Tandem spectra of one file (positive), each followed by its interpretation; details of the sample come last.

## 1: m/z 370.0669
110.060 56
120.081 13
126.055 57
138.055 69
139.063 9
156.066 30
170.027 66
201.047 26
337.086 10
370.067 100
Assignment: Assigned ions: 170.027 C7H8NO2S+, 138.055 C7H8NO2+. C15H14F2N3O4S+; most likely C15H13F2N3O4S as [M+H]+. No structure assigned. Likely class: Benzimidazoles. RT 166 s.
Possible structures for C15H13F2N3O4S [M+H]+ (probability): COc1c(CS(=O)c2nc3ccc(OC(F)F)cc3[nH]2)[nH]ccc1=O: 0.30 | COc1c(CSc2nc3cc(O)c(OC(F)F)cc3[nH]2)[nH]ccc1=O (in silico): 0.03 | not listed: 0.67

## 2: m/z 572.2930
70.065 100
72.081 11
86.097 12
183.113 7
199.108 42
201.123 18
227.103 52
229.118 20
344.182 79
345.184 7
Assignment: Main product ions: 344.182 C15H26N3O6+, 70.065 C4H8N+. C25H42N5O10+; most likely C25H41N5O10 as [M+H]+. No structure assigned. Likely class: Polypeptides. RT 166 s.

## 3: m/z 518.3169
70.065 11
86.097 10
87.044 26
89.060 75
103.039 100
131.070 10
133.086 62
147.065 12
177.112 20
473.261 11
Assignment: C22H48NO12+; most likely C22H44O12 as [M+NH4]+. No structure assigned. RT 166 s.
Possible structures for C22H44O12 [M+NH4]+ (probability): CCOC(=O)COCCOCCOCCOCCOCCOCCOCCOCCOCCO (in silico): 0.20 | COC(=O)CCOCCOCCOCCOCCOCCOCCOCCOCCOCCO: 0.03 | not listed: 0.77

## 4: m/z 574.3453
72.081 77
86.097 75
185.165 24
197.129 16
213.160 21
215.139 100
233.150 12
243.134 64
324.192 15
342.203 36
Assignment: Fragment formulas: 215.139 C10H19N2O3+, 72.081 C4H10N+. C26H48N5O9+; most likely C26H47N5O9 as [M+H]+. No structure assigned. RT 168 s.

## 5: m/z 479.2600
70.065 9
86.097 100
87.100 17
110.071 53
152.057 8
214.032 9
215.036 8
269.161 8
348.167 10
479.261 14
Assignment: Assigned ions: 110.071 C5H8N3+, 86.097 C5H12N+. The ion is C22H35N6O6+. RT 168 s.

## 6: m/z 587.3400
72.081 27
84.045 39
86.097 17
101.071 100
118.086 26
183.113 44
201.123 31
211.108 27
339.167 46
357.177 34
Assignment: C26H47N6O9+; most likely C26H46N6O9 as [M+H]+. No structure assigned. RT 170 s.

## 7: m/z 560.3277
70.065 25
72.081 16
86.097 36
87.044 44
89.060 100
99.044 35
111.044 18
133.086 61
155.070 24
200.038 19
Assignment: Fragments: 133.086 C6H13O3+, 99.044 C5H7O2+, 89.060 C4H9O2+, 87.044 C4H7O2+. The ion is C24H50NO13+. RT 170 s.

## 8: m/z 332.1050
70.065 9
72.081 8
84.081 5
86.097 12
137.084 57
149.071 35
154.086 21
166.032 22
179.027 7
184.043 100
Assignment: Assigned ions: 184.043 C8H10NO2S+, 166.032 C8H8NOS+, 154.086 C8H12NO2+, 149.071 C8H9N2O+. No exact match. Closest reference: 5-hydroxyomeprazole, COc1ccc2[nH]c(S(=O)Cc3ncc(CO)c(OC)c3C)nc2c1 ([M+H]+ 362.1169), shifted by -30.0106 (-CH2O). That gives C16H17N3O3S ([M+H]+). The scaffold is a hypothesis. RT 171 s.

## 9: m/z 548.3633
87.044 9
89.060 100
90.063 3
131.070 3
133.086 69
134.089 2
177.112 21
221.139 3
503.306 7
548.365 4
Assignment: C24H54NO12+; most likely C24H50O12 as [M+NH4]+. No structure assigned. Likely class: Organooxygen compounds. RT 171 s.
Possible structures for C24H50O12 [M+NH4]+ (probability): CCOCCOCCOCCOCCOCCOCCOCCOCCOCCOCCOCCO (in silico): 0.13 | not listed: 0.87

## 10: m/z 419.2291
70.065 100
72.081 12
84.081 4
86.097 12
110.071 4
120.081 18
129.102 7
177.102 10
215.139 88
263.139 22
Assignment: Fragments: 263.139 C14H19N2O3+, 215.139 C10H19N2O3+, 120.081 C8H10N+, 70.065 C4H8N+. C21H31N4O5+; most likely C21H30N4O5 as [M+H]+. No structure assigned. Likely class: Polypeptides. RT 173 s.
Possible structures for C21H30N4O5 [M+H]+ (probability): CC(C)C(NC(=O)C1CCCN1C(=O)C(Cc1ccccc1)NC(=O)CN)C(=O)O (in silico): 0.22 | not listed: 0.78

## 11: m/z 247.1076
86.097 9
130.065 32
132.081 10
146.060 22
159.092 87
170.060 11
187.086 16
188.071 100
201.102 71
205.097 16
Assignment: Putatively N-Acetyltryptophan (C13H14N2O3, [M+H]+): CC(=O)NC(Cc1c[nH]c2ccccc12)C(=O)O. Class: Carboxylic acids and derivatives. RT 174 s.

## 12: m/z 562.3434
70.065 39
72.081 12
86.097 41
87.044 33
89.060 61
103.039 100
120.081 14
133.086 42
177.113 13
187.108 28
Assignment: Fragment formulas: 133.086 C6H13O3+, 103.039 C4H7O3+, 89.060 C4H9O2+. The ion is C24H52NO13+. Likely class: Carboxylic acids and derivatives. RT 174 s.

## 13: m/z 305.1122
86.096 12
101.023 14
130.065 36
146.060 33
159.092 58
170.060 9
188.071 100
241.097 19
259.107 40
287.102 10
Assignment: Characteristic ions: 159.092 tryptophan immonium. Level 2: 2-(3-carboxypropanoylamino)-3-indol-3-ylpropanoic acid | C15H16N2O5 | [M+H]+ | O=C(O)CCC(O)=NC(Cc1c[nH]c2ccccc12)C(=O)O. RT 175 s.

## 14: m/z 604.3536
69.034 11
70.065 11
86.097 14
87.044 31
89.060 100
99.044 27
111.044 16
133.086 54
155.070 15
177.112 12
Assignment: Fragments: 133.086 C6H13O3+, 89.060 C4H9O2+, 87.044 C4H7O2+. C26H54NO14+; most likely C26H50O14 as [M+NH4]+. No structure assigned. RT 176 s.

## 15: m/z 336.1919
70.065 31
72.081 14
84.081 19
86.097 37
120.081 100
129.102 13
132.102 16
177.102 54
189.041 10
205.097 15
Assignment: Fragment formulas: 177.102 C10H13N2O+, 120.081 C8H10N+. C17H26N3O4+; most likely C17H25N3O4 as [M+H]+. No structure assigned. RT 178 s.
Possible structures for C17H25N3O4 [M+H]+ (probability): Gly-Phe-Leu, CC(C)CC(NC(=O)C(Cc1ccccc1)NC(=O)CN)C(=O)O: 0.20 | Gly-Phe-Ile, CCC(C)C(NC(=O)C(Cc1ccccc1)NC(=O)CN)C(=O)O: 0.06 | Phe-Gly-Leu, CC(C)CC(NC(=O)CNC(=O)C(N)Cc1ccccc1)C(=O)O: 0.03 | not listed: 0.71

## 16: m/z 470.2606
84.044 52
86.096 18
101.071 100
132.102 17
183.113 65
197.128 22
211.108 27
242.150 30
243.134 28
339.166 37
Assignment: Fragments: 183.113 C9H15N2O2+, 101.071 C4H9N2O+. C21H36N5O7+; most likely C21H35N5O7 as [M+H]+. No structure assigned. RT 178 s.

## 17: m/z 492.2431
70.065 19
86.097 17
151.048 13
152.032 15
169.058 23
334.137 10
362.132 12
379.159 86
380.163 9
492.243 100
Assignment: Assigned ions: 379.159 C15H24N4NaO6+, 169.058 C5H10N2NaO3+, 152.032 C5H7NNaO3+, 151.048 C5H8N2NaO2+, 86.097 C5H12N+, 70.065 C4H8N+. C21H35N5NaO7+; most likely C21H35N5O7 as [M+Na]+. No structure assigned. RT 179 s.
Possible structures for C21H35N5O7 [M+Na]+ (probability): CCC(C)C(NC(=O)C(CCC(N)=O)NC(=O)C(NC(=O)C1CCC(=O)N1)C(C)C)C(=O)O (in silico): 0.11 | CC(C)CC(NC(=O)C(CCC(N)=O)NC(=O)C(NC(=O)C1CCC(=O)N1)C(C)C)C(=O)O (in silico): 0.03 | not listed: 0.86

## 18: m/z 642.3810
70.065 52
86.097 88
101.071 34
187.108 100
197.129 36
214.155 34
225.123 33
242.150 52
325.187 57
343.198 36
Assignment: Fragments: 242.150 C11H20N3O3+, 187.108 C8H15N2O3+, 86.097 C5H12N+. C29H52N7O9+; most likely C29H51N7O9 as [M+H]+. No structure assigned. Likely class: Carboxylic acids and derivatives. RT 179 s.

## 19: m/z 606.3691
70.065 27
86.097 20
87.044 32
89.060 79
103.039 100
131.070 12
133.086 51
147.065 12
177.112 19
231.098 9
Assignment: Main product ions: 133.086 C6H13O3+, 103.039 C4H7O3+, 89.060 C4H9O2+. The ion is C26H56NO14+. RT 180 s.

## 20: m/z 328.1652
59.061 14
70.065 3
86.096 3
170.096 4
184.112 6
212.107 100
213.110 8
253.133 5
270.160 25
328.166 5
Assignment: Main product ions: 270.160 C16H20N3O+, 253.133 C16H17N2O+, 212.107 C14H14NO+, 184.112 C13H14N+, 170.096 C12H12N+, 59.061 C2H7N2+. Tentative composition C18H22N3O3+. RT 180 s.

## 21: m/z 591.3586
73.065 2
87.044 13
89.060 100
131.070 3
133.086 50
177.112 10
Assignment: Assigned ions: 133.086 C6H13O3+, 89.060 C4H9O2+. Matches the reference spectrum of HO-PEG13-OH. Formula C26H54O14, ion [M+H]+, structure OCCOCCOCCOCCOCCOCCOCCOCCOCCOCCOCCOCCOCCO. RT 182 s.

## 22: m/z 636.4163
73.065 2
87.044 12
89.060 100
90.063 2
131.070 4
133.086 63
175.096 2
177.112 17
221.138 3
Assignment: Peaks explained: 177.112 C8H17O4+, 133.086 C6H13O3+, 89.060 C4H9O2+, 87.044 C4H7O2+. C28H62NO14+; most likely C28H58O14 as [M+NH4]+. No structure assigned. Likely class: Organooxygen compounds. RT 182 s.
Possible structures for C28H58O14 [M+NH4]+ (probability): CCOCCOCCOCCOCCOCCOCCOCCOCCOCCOCCOCCOCCOCCO: 0.19 | OCCOCCOCCOCCOCCOCCOCCCCOCCOCCOCCOCCOCCOCCO (in silico): 0.13 | not listed: 0.68

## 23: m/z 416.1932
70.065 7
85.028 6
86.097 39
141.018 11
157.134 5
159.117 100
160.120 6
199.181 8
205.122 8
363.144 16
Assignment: Assigned ions: 363.144 C19H23O7+, 205.122 C13H17O2+, 159.117 C12H15+, 141.018 C6H5O4+, 85.028 C4H5O2+. The ion is C19H30NO9+. RT 184 s.

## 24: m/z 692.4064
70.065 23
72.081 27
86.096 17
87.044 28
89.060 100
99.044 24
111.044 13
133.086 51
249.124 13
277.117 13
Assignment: Peaks explained: 133.086 C6H13O3+, 89.060 C4H9O2+. The ion is C30H62NO16+. RT 186 s.

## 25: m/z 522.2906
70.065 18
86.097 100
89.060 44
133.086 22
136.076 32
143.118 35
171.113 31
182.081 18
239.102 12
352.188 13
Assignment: C25H40N5O7+; most likely C25H39N5O7 as [M+H]+. No structure assigned. Likely class: Polypeptides. RT 186 s.

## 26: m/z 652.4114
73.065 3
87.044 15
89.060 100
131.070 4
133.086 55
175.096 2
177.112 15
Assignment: Fragments: 133.086 C6H13O3+, 89.060 C4H9O2+. C28H58O15, [M+NH4]+: HO-PEG14-OH or an isomer (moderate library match). OCCOCCOCCOCCOCCOCCOCCOCCOCCOCCOCCOCCOCCOCCO. RT 188 s.

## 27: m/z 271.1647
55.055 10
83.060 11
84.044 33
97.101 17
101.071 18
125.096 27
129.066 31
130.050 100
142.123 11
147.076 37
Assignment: Fragments: 147.076 C5H11N2O3+, 130.050 C5H8NO3+. C13H23N2O4+; most likely C13H22N2O4 as [M+H]+. No structure assigned. Likely class: Carboxylic acids and derivatives. RT 189 s.

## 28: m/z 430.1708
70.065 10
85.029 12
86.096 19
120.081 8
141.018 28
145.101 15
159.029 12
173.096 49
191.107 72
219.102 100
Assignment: Main product ions: 219.102 C13H15O3+, 191.107 C12H15O2+. The ion is C19H28NO10+. RT 190 s.

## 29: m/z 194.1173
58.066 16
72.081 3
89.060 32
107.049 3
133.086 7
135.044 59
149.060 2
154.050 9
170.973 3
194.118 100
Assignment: Assigned ions: 135.044 C8H7O2+, 58.066 C3H8N+. The ion is C11H16NO2+. RT 190 s.
Possible structures (probability): (3-carboxyphenyl)methyl-trimethylazanium, C[N+](C)(C)Cc1cccc(C(=O)O)c1 as [M]+: 0.22 | (4-carboxyphenyl)methyl-trimethylazanium, C[N+](C)(C)Cc1ccc(C(=O)O)cc1 as [M]+: 0.17 | 1,3-Benzodioxolylbutanamine, CCC(N)Cc1ccc2c(c1)OCO2 as [M+H]+: 0.11 | C[N+](C)(C)CC(=O)c1ccc(O)cc1 as [M]+ (in silico): 0.03 | not listed: 0.47

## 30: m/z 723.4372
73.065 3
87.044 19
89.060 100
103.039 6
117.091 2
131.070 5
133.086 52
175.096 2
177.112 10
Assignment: Main product ions: 177.112 C8H17O4+, 133.086 C6H13O3+, 131.070 C6H11O3+, 103.039 C4H7O3+, 89.060 C4H9O2+, 87.044 C4H7O2+. HO-PEG16-OH, OCCOCCOCCOCCOCCOCCOCCOCCOCCOCCOCCOCCOCCOCCOCCOCCO; C32H66O17, [M+H]+. No standard was run. RT 196 s.
Possible structures for C32H66O17 [M+H]+ (probability): HO-PEG16-OH, OCCOCCOCCOCCOCCOCCOCCOCCOCCOCCOCCOCCOCCOCCOCCOCCO: 0.95 | not listed: 0.05

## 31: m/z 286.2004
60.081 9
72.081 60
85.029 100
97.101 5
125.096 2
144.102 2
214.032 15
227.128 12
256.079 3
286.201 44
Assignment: Assigned ions: 85.029 C4H5O2+, 72.081 C4H10N+. Lipid: CAR 8:1 (C15H27NO4, [M+H]+). Double-bond position and branching are not determined. RT 202 s.

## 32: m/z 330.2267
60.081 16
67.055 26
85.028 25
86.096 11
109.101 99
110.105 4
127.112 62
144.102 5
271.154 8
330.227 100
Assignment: Peaks explained: 127.112 C8H15O+, 109.101 C8H13+. C17H32NO5+; most likely C17H31NO5 as [M+H]+. No structure assigned. RT 212 s.

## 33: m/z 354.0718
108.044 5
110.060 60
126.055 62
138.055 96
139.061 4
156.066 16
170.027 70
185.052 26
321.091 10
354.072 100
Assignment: Main product ions: 170.027 C7H8NO2S+, 138.055 C7H8NO2+, 126.055 C6H8NO2+. C15H13F2N3O3S, seen as [M+H]+. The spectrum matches 4'-O-Demethyl pantoprazole sulfide, COc1c(CSc2nc3ccc(OC(F)F)cc3[nH]2)[nH]ccc1=O (MSI level 2). RT 213 s.

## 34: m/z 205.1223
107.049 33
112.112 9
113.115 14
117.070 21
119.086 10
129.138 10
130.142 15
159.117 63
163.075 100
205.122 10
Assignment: Fragment formulas: 163.075 C10H11O2+, 159.117 C12H15+, 117.070 C9H9+, 107.049 C7H7O+. 2-Hydroxyibuprofen, CC(C(=O)O)c1ccc(CC(C)(C)O)cc1; C13H18O3, [M+H-H2O]+. No standard was run. Likely class: Phenylpropanoic acids. RT 220 s.
Possible structures for C13H18O3 [M+H-H2O]+ (probability): 2-Hydroxyibuprofen, CC(C(=O)O)c1ccc(CC(C)(C)O)cc1: 0.91 | 1-Hydroxyibuprofen, CC(C(=O)O)c1ccc(C(O)C(C)C)cc1: 0.03 | not listed: 0.06

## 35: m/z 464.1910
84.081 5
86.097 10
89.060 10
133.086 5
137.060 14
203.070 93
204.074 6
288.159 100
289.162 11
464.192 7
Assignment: C23H30NO9+; most likely C23H29NO9 as [M+H]+. No structure assigned. Likely class: Organooxygen compounds. RT 220 s.
Possible structures for C23H29NO9 [M+H]+ (probability): COc1cc(C=CC=CC(=O)N2CCCCC2)ccc1OC1OC(C(=O)O)C(O)C(O)C1O (in silico): 0.21 | COc1ccc(C=CC=CC(=O)N2CCCCC2)cc1OC1OC(C(=O)O)C(O)C(O)C1O (in silico): 0.03 | not listed: 0.76

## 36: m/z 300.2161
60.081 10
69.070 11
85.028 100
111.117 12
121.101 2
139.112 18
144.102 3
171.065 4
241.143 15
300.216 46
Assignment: Peaks explained: 139.112 C9H15O+, 85.028 C4H5O2+. acylcarnitine; CAR 9:1; C16H29NO4; [M+H]+. RT 222 s.

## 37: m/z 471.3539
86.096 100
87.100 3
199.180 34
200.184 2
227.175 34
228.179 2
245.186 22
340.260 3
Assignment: Main product ions: 199.180 C11H23N2O+, 86.096 C5H12N+. C24H47N4O5+; most likely C24H46N4O5 as [M+H]+. No structure assigned. RT 224 s.

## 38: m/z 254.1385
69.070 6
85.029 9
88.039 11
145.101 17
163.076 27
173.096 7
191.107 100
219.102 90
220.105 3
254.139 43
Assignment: Main product ions: 219.102 C13H15O3+, 191.107 C12H15O2+, 163.076 C10H11O2+, 145.101 C11H13+. Ibuprofen carboxy acid, CC(Cc1ccc(C(C)C(=O)O)cc1)C(=O)O; C13H16O4, [M+NH4]+. No standard was run. Likely class: Phenylpropanoic acids. RT 228 s.
Possible structures for C13H16O4 [M+NH4]+ (probability): Ibuprofen carboxy acid, CC(Cc1ccc(C(C)C(=O)O)cc1)C(=O)O: 0.91 | not listed: 0.09

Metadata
Sample origin: Homo sapiens
Instrument: Q Exactive
Study design: Human stool samples from people with inflammatory bowel disease were analysed by untargeted LC-MS/MS in positive mode. The set includes solvent blanks, washes, standard mixes and a QC.
Preparation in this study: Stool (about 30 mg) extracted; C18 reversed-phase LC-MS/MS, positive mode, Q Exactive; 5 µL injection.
Material: feces
Method: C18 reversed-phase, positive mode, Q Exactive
Clinical group: inflammatory bowel disease
Data set: SEED - Hyperbaric
Keywords: stool
